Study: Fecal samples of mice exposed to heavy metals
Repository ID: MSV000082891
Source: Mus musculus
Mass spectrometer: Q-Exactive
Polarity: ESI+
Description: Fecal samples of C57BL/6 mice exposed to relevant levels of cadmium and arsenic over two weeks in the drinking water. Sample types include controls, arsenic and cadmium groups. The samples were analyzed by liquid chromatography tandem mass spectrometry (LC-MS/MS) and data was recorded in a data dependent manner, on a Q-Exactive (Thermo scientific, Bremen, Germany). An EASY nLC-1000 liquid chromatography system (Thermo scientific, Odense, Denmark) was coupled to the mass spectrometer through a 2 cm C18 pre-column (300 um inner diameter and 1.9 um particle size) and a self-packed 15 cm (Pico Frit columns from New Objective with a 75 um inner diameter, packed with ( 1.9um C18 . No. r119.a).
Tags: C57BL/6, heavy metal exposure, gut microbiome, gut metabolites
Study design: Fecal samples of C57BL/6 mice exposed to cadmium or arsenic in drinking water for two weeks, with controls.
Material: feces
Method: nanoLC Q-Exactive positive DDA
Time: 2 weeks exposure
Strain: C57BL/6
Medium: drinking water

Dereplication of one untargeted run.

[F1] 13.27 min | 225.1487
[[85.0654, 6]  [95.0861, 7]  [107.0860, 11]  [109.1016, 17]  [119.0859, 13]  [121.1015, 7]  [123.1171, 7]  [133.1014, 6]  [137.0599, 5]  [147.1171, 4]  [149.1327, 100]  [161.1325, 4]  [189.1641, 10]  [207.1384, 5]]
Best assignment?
Composition C13H21O3+; not identified further. Estimated probability 1.00.
Peak formulas, by exact mass: 85.0654: C5H9O+ loss of C8H12O2; 95.0861: C7H11+ loss of C6H10O3; 107.0860: C8H11+ loss of C5H10O3; 109.1016: C8H13+ loss of C5H8O3; 119.0859: C9H11+ loss of C4H10O3; 121.1015: C9H13+ loss of C4H8O3; 123.1171: C9H15+ loss of C4H6O3; 133.1014: C10H13+ loss of C3H8O3; 137.0599: C8H9O2+ loss of C5H12O; 147.1171: C11H15+ loss of C2H6O3; 149.1327: C11H17+ loss of C2H4O3; 161.1325: C12H17+ loss of CH2O2 + H2O; 207.1384: C13H19O2+ loss of H2O

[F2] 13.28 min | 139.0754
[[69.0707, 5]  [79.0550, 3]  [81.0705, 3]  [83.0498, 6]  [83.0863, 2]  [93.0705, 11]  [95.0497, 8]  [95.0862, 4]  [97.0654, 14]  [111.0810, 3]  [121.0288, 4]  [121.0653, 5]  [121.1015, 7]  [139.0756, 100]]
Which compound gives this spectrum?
Composition C8H11O2+; not identified further. Estimated probability 1.00.
Peak formulas, by exact mass: 69.0707: C5H9+ loss of C3H2O2; 79.0550: C6H7+ loss of C2H4O2; 81.0705: C6H9+ loss of C2H2O2; 83.0498: C5H7O+ loss of C3H4O; 83.0863: C6H11+ loss of C2O2; 93.0705: C7H9+ loss of CH2O2; 95.0497: C6H7O+ loss of C2H4O; 95.0862: C7H11+ loss of CO2; 97.0654: C6H9O+ loss of C2H2O; 111.0810: C7H11O+ loss of CO; 121.0653: C8H9O+ loss of H2O; 139.0756: precursor

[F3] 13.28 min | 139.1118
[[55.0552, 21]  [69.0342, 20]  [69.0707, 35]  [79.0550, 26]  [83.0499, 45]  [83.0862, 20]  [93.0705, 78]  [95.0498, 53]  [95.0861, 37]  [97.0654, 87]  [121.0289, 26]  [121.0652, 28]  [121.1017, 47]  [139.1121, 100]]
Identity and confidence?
Composition C9H15O+; not identified further. Estimated probability 1.00.
Peak formulas, by exact mass: 55.0552: C4H7+ loss of C5H8O; 69.0342: C4H5O+ loss of C5H10; 69.0707: C5H9+ loss of C4H6O; 79.0550: C6H7+ loss of C3H8O; 83.0499: C5H7O+ loss of C4H8; 83.0862: C6H11+ loss of C3H4O; 93.0705: C7H9+ loss of C2H6O; 95.0498: C6H7O+ loss of C3H8; 95.0861: C7H11+ loss of C2H4O; 97.0654: C6H9O+ loss of C3H6; 121.1017: C9H13+ loss of H2O; 139.1121: precursor

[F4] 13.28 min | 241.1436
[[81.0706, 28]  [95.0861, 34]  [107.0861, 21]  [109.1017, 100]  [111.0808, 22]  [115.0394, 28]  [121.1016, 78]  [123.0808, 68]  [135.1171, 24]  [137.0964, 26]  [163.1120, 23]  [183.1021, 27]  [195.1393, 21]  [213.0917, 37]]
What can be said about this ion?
Likely formula C13H20O4 ([M+H]+, ion C13H21O4+). Estimated probability 0.77.
Peak formulas, by exact mass: 81.0706: C6H9+ loss of C7H12O4; 95.0861: C7H11+ loss of C6H10O4; 107.0861: C8H11+ loss of C5H10O4; 109.1017: C8H13+ loss of C5H8O4; 111.0808: C7H11O+ loss of C6H10O3; 115.0394: C5H7O3+ loss of C8H14O; 121.1016: C9H13+ loss of C4H8O4; 123.0808: C8H11O+ loss of C5H10O3; 135.1171: C10H15+ loss of C3H6O4; 137.0964: C9H13O+ loss of C4H8O3; 163.1120: C11H15O+ loss of C2H6O3; 183.1021: C10H15O3+ loss of C3H6O; 195.1393: C12H19O2+ loss of CH2O2

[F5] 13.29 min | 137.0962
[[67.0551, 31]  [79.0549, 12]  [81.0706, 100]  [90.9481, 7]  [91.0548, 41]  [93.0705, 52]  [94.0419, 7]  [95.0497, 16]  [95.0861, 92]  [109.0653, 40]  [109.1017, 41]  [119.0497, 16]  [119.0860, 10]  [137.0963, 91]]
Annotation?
Composition C9H13O+; not identified further. Estimated probability 1.00.
Peak formulas, by exact mass: 67.0551: C5H7+ loss of C4H6O; 79.0549: C6H7+ loss of C3H6O; 81.0706: C6H9+ loss of C3H4O; 91.0548: C7H7+ loss of C2H6O; 93.0705: C7H9+ loss of C2H4O; 95.0497: C6H7O+ loss of C3H6; 95.0861: C7H11+ loss of C2H2O; 109.0653: C7H9O+ loss of C2H4; 109.1017: C8H13+ loss of CO; 119.0860: C9H11+ loss of H2O; 137.0963: precursor

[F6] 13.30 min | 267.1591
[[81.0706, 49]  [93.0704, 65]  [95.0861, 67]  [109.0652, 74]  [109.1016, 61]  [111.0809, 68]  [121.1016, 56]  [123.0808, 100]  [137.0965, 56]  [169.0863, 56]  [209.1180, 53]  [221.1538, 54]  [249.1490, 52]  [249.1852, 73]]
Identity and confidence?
Composition C15H23O4+; not identified further. Estimated probability 1.00.
Peak formulas, by exact mass: 81.0706: C6H9+ loss of C9H14O4; 93.0704: C7H9+ loss of C8H14O4; 95.0861: C7H11+ loss of C8H12O4; 109.0652: C7H9O+ loss of C8H14O3; 109.1016: C8H13+ loss of C7H10O4; 111.0809: C7H11O+ loss of C8H12O3; 121.1016: C9H13+ loss of C6H10O4; 123.0808: C8H11O+ loss of C7H12O3; 137.0965: C9H13O+ loss of C6H10O3; 169.0863: C9H13O3+ loss of C6H10O; 209.1180: C12H17O3+ loss of C3H6O; 221.1538: C14H21O2+ loss of CH2O2; 249.1490: C15H21O3+ loss of H2O

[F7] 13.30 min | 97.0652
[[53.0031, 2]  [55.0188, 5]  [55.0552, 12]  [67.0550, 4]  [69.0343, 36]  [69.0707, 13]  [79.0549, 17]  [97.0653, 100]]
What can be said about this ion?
Composition C6H9O+; not identified further. Estimated probability 1.00.
Peak formulas, by exact mass: 53.0031: C3HO+ loss of C3H8; 55.0188: C3H3O+ loss of C3H6; 55.0552: C4H7+ loss of C2H2O; 67.0550: C5H7+ loss of CH2O; 69.0343: C4H5O+ loss of C2H4; 69.0707: C5H9+ loss of CO; 79.0549: C6H7+ loss of H2O; 97.0653: precursor

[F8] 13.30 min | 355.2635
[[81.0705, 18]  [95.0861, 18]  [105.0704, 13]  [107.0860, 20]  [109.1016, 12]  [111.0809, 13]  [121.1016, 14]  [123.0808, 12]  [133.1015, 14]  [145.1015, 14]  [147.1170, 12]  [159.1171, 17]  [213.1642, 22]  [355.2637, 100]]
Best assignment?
Composition C24H35O2+; not identified further. Likely class: Steroids and steroid derivatives. May be an in-source fragment. Estimated probability 1.00.
Peak formulas, by exact mass: 81.0705: C6H9+; 95.0861: C7H11+; 105.0704: C8H9+; 107.0860: C8H11+; 109.1016: C8H13+; 111.0809: C7H11O+; 121.1016: C9H13+; 123.0808: C8H11O+; 133.1015: C10H13+; 145.1015: C11H13+; 147.1170: C11H15+; 159.1171: C12H15+ loss of C12H20O2; 213.1642: C16H21+ loss of C8H14O2; 355.2637: precursor

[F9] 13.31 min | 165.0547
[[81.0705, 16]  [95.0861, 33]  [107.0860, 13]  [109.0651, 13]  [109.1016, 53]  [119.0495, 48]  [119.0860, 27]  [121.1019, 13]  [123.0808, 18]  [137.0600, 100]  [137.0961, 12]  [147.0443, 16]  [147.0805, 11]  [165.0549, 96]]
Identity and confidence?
Composition C9H9O3+; not identified further. Estimated probability 1.00.
Peak formulas, by exact mass: 81.0705: C6H9+ loss of C3O3; 109.0651: C7H9O+ loss of C2O2; 119.0495: C8H7O+ loss of CH2O2; 137.0600: C8H9O2+ loss of CO; 147.0443: C9H7O2+ loss of H2O; 165.0549: precursor

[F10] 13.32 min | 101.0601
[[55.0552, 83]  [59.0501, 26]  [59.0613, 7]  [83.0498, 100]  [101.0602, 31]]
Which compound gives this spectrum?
Composition C5H9O2+; not identified further. Estimated probability 1.00.
Peak formulas, by exact mass: 55.0552: C4H7+ loss of CH2O2; 59.0501: C3H7O+ loss of C2H2O; 83.0498: C5H7O+ loss of H2O; 101.0602: precursor

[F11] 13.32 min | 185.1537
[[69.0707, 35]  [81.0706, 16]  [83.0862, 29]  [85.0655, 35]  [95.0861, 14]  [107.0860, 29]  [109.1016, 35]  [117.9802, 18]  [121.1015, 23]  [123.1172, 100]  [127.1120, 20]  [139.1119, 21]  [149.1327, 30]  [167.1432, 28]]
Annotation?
Likely formula C11H20O2 ([M+H]+, ion C11H21O2+). Estimated probability 0.79.
Peak formulas, by exact mass: 69.0707: C5H9+ loss of C6H12O2; 81.0706: C6H9+ loss of C5H12O2; 83.0862: C6H11+ loss of C5H10O2; 85.0655: C5H9O+ loss of C6H12O; 95.0861: C7H11+ loss of C4H10O2; 107.0860: C8H11+ loss of C3H10O2; 109.1016: C8H13+ loss of C3H8O2; 121.1015: C9H13+ loss of C2H8O2; 123.1172: C9H15+ loss of C2H6O2; 127.1120: C8H15O+ loss of C3H6O; 139.1119: C9H15O+ loss of C2H6O; 149.1327: C11H17+ loss of 2 H2O; 167.1432: C11H19O+ loss of H2O

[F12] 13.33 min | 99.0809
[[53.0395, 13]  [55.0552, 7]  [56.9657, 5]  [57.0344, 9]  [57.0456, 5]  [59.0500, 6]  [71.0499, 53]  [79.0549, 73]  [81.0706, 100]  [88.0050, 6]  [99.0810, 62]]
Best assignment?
Composition C6H11O+; not identified further. Estimated probability 0.92.
Peak formulas, by exact mass: 53.0395: C4H5+ loss of C2H6O; 55.0552: C4H7+ loss of C2H4O; 57.0344: C3H5O+ loss of C3H6; 59.0500: C3H7O+ loss of C3H4; 71.0499: C4H7O+ loss of C2H4; 81.0706: C6H9+ loss of H2O; 99.0810: precursor
